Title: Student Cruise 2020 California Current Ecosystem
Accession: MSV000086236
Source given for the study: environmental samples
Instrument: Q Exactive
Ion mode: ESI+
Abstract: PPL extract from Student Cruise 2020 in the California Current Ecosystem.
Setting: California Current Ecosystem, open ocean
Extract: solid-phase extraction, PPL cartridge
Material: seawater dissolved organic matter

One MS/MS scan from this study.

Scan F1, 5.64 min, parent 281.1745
119.0857;0.04 = C9H11+ loss of C7H14O4
133.1012;0.04 = C10H13+ loss of C6H12O4
161.1322;0.04 = C12H17+ loss of C4H8O4
165.0910;0.04 = C10H13O2+ loss of C6H12O2
175.1114;0.04 = C12H15O+ loss of C4H10O3
203.1061;0.04 = C13H15O2+ loss of C3H10O2
217.1223;0.03 = C14H17O2+ loss of C2H8O2
235.1691;0.09 = C15H23O2+ loss of CH2O2
246.2215;0.07
263.1285;0.04
263.1640;0.41 = C16H23O3+ loss of H2O
264.2319;0.27
272.2113;0.08
281.1745;1.00 = precursor
Call: Ion formula C16H25O4+; adduct and structure open. Confidence 0.99.
